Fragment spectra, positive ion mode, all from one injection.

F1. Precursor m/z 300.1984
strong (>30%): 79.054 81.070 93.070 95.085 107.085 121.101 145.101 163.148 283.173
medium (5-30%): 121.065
Composition C16H30NO2S+; not identified further. Estimated probability 0.93. Retention time: 293 s.
Peak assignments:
  79.054 C6H7+
  81.070 C6H9+
  93.070 C7H9+
  95.085 C7H11+
  107.085 C8H11+ (loss of C8H19NO2S)
  121.065 C8H9O+ (loss of C8H21NOS)
  121.101 C9H13+ (loss of C7H17NO2S)
  145.101 C11H13+ (loss of C5H17NO2S)
  163.148 C12H19+ (loss of C4H11NO2S)
  283.173 C16H27O2S+ (loss of NH3)

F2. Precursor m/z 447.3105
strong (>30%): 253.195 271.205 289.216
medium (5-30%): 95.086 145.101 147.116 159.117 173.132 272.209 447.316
Composition C27H43O5+; not identified further. Likely class: Steroids and steroid derivatives. Estimated probability 1.00. Retention time: 294 s.
Peak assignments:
  95.086 C7H11+
  145.101 C11H13+
  147.116 C11H15+
  159.117 C12H15+
  173.132 C13H17+
  253.195 C19H25+ (loss of C8H18O5)
  271.205 C19H27O+ (loss of C8H16O4)
  289.216 C19H29O2+ (loss of C8H14O3)

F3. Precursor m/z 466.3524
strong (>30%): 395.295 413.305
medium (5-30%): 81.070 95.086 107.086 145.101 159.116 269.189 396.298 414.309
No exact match. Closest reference: trihydroxycholestanoic acid, CC(CCCC(C)C1CCC2C3C(O)CC4CC(O)CCC4(C)C3CC(O)C12C)C(=O)O ([M+NH4]+ 468.3684), shifted by -2.0157 (-H2). 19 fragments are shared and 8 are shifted. That gives C27H44O5 ([M+NH4]+). Reads as two fewer hydrogens (one more ring or double bond). The scaffold is a hypothesis. Retention time: 294 s.
Peak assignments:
  81.070 C6H9+
  95.086 C7H11+
  107.086 C8H11+
  145.101 C11H13+
  159.116 C12H15+
  395.295 C27H39O2+ (loss of H9NO3)
  413.305 C27H41O3+ (loss of 2 H2O + NH3)

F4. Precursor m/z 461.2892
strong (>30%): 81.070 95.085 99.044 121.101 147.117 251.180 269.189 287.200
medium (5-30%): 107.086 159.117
Composition C27H41O6+; not identified further. Likely class: Steroids and steroid derivatives. Estimated probability 1.00. Retention time: 294 s.
Peak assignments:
  81.070 C6H9+
  95.085 C7H11+
  99.044 C5H7O2+
  107.086 C8H11+
  121.101 C9H13+
  147.117 C11H15+
  159.117 C12H15+
  251.180 C19H23+
  269.189 C19H25O+ (loss of C8H16O5)
  287.200 C19H27O2+ (loss of C8H14O4)

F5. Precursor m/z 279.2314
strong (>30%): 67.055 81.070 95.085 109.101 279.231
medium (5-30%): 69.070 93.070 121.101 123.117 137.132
Composition C18H31O2+; not identified further. Likely class: Fatty Acyls. Estimated probability 1.00. Retention time: 295 s.
Peak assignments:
  67.055 C5H7+
  69.070 C5H9+
  81.070 C6H9+ (loss of C12H22O2)
  93.070 C7H9+ (loss of C11H22O2)
  95.085 C7H11+ (loss of C11H20O2)
  109.101 C8H13+ (loss of C10H18O2)
  121.101 C9H13+ (loss of C9H18O2)
  123.117 C9H15+ (loss of C9H16O2)
  137.132 C10H17+ (loss of C8H14O2)
  279.231 precursor

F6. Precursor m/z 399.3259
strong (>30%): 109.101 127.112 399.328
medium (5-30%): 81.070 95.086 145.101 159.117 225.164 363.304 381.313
Composition C27H43O2+; not identified further. Likely class: Steroids and steroid derivatives. Estimated probability 0.99. Retention time: 295 s.
Peak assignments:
  81.070 C6H9+
  95.086 C7H11+
  109.101 C8H13+
  127.112 C8H15O+
  145.101 C11H13+
  159.117 C12H15+
  225.164 C17H21+ (loss of C10H22O2)
  363.304 C27H39+ (loss of 2 H2O)
  381.313 C27H41O+ (loss of H2O)
  399.328 precursor
Ranked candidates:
  0.06 CC(CCC1OC1(C)C)C1CCC2C3=CC=C4CC(O)CCC4(C)C3CCC21C as [M+H]+
  0.05 CC(C)CCC(O)C(C)(O)C1CCC2C3=CC=C4CC(O)CCC4(C)C3CCC21C as [M+H-H2O]+
  0.89 none of these

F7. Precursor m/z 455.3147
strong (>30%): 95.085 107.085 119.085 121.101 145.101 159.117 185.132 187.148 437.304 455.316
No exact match. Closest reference: Asiatic Acid, CC1CCC2(C(=O)O)CCC3(C)C(=CCC4C5(C)CC(O)C(O)C(C)(CO)C5CCC43C)C2C1C ([M+H-H2O]+ 471.3469), shifted by -16.0313 (-CH4). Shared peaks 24, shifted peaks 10. Ion formula C29H43O4+. Treat the relationship as a lead only. Retention time: 296 s.
Peak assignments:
  95.085 C7H11+
  107.085 C8H11+
  119.085 C9H11+
  121.101 C9H13+
  145.101 C11H13+
  159.117 C12H15+
  185.132 C14H17+
  187.148 C14H19+
  437.304 C29H41O3+ (loss of H2O)
  455.316 precursor

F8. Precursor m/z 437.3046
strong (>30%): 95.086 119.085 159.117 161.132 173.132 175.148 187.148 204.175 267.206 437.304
Composition C29H41O3+; not identified further. This ion alone may not settle the call. Estimated probability 0.93. Retention time: 296 s.
Peak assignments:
  95.086 C7H11+
  119.085 C9H11+
  159.117 C12H15+
  161.132 C12H17+
  173.132 C13H17+
  175.148 C13H19+
  187.148 C14H19+
  437.304 precursor

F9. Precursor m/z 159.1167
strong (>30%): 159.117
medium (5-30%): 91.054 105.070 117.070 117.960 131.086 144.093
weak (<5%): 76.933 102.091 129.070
Composition C12H15+; not identified further. Estimated probability 1.00. Retention time: 296 s.
Peak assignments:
  91.054 C7H7+ (loss of C5H8)
  105.070 C8H9+ (loss of C4H6)
  117.070 C9H9+ (loss of C3H6)
  129.070 C10H9+ (loss of C2H6)
  131.086 C10H11+ (loss of C2H4)
  144.093 C11H12+•
  159.117 precursor

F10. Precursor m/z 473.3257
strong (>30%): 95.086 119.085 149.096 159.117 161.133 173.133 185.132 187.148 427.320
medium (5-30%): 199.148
Level 3: related to the [M+H]+ ion of a known compound, C=C(C)C1CCC2(C(=O)O)CCC3(C)C(CCC4C5(C)CCC(=O)C(C)(C)C5C(O)CC43C)C12, with +O -CH2 (+1.9793 Da). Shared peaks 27, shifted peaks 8. Ion C29H45O5+, neutral C29H44O5. The link is tentative. Retention time: 298 s.
Peak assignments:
  95.086 C7H11+
  119.085 C9H11+
  149.096 C10H13O+
  159.117 C12H15+
  161.133 C12H17+
  173.133 C13H17+
  185.132 C14H17+
  187.148 C14H19+
  199.148 C15H19+

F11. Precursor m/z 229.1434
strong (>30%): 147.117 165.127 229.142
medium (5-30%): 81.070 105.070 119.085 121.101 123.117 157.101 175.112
Composition C12H21O4+; not identified further. Estimated probability 1.00. Retention time: 299 s.
Peak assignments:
  81.070 C6H9+ (loss of C6H12O4)
  105.070 C8H9+ (loss of C4H12O4)
  119.085 C9H11+ (loss of C3H10O4)
  121.101 C9H13+ (loss of C3H8O4)
  123.117 C9H15+ (loss of C3H6O4)
  147.117 C11H15+ (loss of CH6O4)
  157.101 C12H13+ (loss of H8O4)
  165.127 C11H17O+ (loss of CH2O2 + H2O)
  175.112 C12H15O+ (loss of 3 H2O)
  229.142 precursor

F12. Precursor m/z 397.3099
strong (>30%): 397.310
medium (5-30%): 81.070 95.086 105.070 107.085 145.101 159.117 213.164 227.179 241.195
Composition C27H41O2+; not identified further. Likely class: Steroids and steroid derivatives. Estimated probability 1.00. Retention time: 299 s.
Peak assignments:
  81.070 C6H9+
  95.086 C7H11+
  105.070 C8H9+
  107.085 C8H11+
  145.101 C11H13+
  159.117 C12H15+
  213.164 C16H21+ (loss of C11H20O2)
  227.179 C17H23+ (loss of C10H18O2)
  241.195 C18H25+ (loss of C9H16O2)
  397.310 precursor
Ranked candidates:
  0.22 3beta,7alpha-Dihydroxy-5-cholestenoate, CC(CCCC(C)C1CCC2C3C(O)C=C4CC(O)CCC4(C)C3CCC12C)C(=O)O as [M+H-2H2O]+
  0.04 CC(CCCC(C)C1CCC2C3C=CC4=CC(O)CCC4(C)C3CCC12C)C(=O)O as [M+H-H2O]+
  0.04 3beta,4beta-dihydroxycholest-5-en-26-oate, CC(CCCC(C)C1CCC2C3CC=C4C(O)C(O)CCC4(C)C3CCC12C)C(=O)O as [M+H-2H2O]+
  0.70 none of these

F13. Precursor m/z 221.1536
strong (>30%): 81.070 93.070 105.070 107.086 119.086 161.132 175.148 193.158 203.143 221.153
Composition C14H21O2+; not identified further. Estimated probability 1.00. Retention time: 300 s.
Peak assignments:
  81.070 C6H9+ (loss of C8H12O2)
  93.070 C7H9+ (loss of C7H12O2)
  105.070 C8H9+ (loss of C6H12O2)
  107.086 C8H11+ (loss of C6H10O2)
  119.086 C9H11+ (loss of C5H10O2)
  161.132 C12H17+ (loss of C2H4O2)
  175.148 C13H19+ (loss of CH2O2)
  193.158 C13H21O+ (loss of CO)
  203.143 C14H19O+ (loss of H2O)
  221.153 precursor

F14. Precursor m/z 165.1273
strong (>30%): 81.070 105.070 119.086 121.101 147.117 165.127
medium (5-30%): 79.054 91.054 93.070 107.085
Composition C11H17O+; not identified further. Likely class: Organooxygen compounds. May be an in-source fragment. Estimated probability 1.00. Co-elutes with F11, which gives this ion as a fragment: possibly formed in the source. Retention time: 300 s.
Peak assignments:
  79.054 C6H7+ (loss of C5H10O)
  81.070 C6H9+ (loss of C5H8O)
  91.054 C7H7+ (loss of C4H10O)
  93.070 C7H9+ (loss of C4H8O)
  105.070 C8H9+ (loss of C3H8O)
  107.085 C8H11+ (loss of C3H6O)
  119.086 C9H11+ (loss of C2H6O)
  121.101 C9H13+ (loss of C2H4O)
  147.117 C11H15+ (loss of H2O)
  165.127 precursor

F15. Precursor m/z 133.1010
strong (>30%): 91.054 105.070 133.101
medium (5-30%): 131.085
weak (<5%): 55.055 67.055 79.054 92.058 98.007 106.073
Composition C10H13+; not identified further. Estimated probability 1.00. Retention time: 300 s.
Peak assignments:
  55.055 C4H7+ (loss of C6H6)
  67.055 C5H7+ (loss of C5H6)
  79.054 C6H7+ (loss of C4H6)
  91.054 C7H7+ (loss of C3H6)
  105.070 C8H9+ (loss of C2H4)
  133.101 precursor

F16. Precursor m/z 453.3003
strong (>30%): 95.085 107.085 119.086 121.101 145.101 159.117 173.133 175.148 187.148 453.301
Composition C29H41O4+; not identified further. Estimated probability 1.00. Retention time: 301 s.
Peak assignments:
  95.085 C7H11+
  107.085 C8H11+
  119.086 C9H11+
  121.101 C9H13+
  145.101 C11H13+
  159.117 C12H15+
  173.133 C13H17+
  175.148 C13H19+
  187.148 C14H19+
  453.301 precursor

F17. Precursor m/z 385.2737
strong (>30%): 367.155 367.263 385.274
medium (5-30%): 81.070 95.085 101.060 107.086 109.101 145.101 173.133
Composition C25H37O3+; not identified further. Likely class: Steroids and steroid derivatives. Estimated probability 1.00. Retention time: 302 s.
Peak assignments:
  81.070 C6H9+
  95.085 C7H11+
  101.060 C5H9O2+
  107.086 C8H11+
  109.101 C8H13+
  145.101 C11H13+
  173.133 C13H17+
  367.263 C25H35O2+ (loss of H2O)
  385.274 precursor

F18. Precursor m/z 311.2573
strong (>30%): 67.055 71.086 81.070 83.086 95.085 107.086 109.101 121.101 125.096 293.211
Composition C19H35O3+; not identified further. Estimated probability 1.00. Retention time: 304 s.
Peak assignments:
  67.055 C5H7+
  71.086 C5H11+
  81.070 C6H9+
  83.086 C6H11+
  95.085 C7H11+
  107.086 C8H11+
  109.101 C8H13+
  121.101 C9H13+ (loss of C10H22O3)
  125.096 C8H13O+ (loss of C11H22O2)

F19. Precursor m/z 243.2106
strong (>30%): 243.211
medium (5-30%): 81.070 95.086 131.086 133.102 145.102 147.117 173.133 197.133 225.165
Composition C18H27+; not identified further. Estimated probability 0.99. Retention time: 304 s.
Peak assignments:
  81.070 C6H9+ (loss of C12H18)
  95.086 C7H11+ (loss of C11H16)
  131.086 C10H11+ (loss of C8H16)
  133.102 C10H13+ (loss of C8H14)
  145.102 C11H13+ (loss of C7H14)
  147.117 C11H15+ (loss of C7H12)
  173.133 C13H17+ (loss of C5H10)
  243.211 precursor

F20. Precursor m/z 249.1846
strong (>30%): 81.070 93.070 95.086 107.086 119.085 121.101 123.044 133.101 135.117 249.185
Composition C16H25O2+; not identified further. Estimated probability 1.00. Retention time: 306 s.
Peak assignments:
  81.070 C6H9+ (loss of C10H16O2)
  93.070 C7H9+ (loss of C9H16O2)
  95.086 C7H11+ (loss of C9H14O2)
  107.086 C8H11+ (loss of C8H14O2)
  119.085 C9H11+ (loss of C7H14O2)
  121.101 C9H13+ (loss of C7H12O2)
  123.044 C7H7O2+ (loss of C9H18)
  133.101 C10H13+ (loss of C6H12O2)
  135.117 C10H15+ (loss of C6H10O2)
  249.185 precursor

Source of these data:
Sample origin: Mus musculus
Acquired on: Q Exactive
Preparation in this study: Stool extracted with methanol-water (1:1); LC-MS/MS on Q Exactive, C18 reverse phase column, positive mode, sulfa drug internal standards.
Run details: method: C18 reverse phase, positive mode, Q Exactive; strain: C57BL/6N; treatment: MV; sleep: sleep deprivation; time: pre sleep deprivation; latitude and longitude as deposited: 42.06 N, 87.67 W; extract: methanol-water (1:1); material: stool
Dataset: ONR Primary - Stool
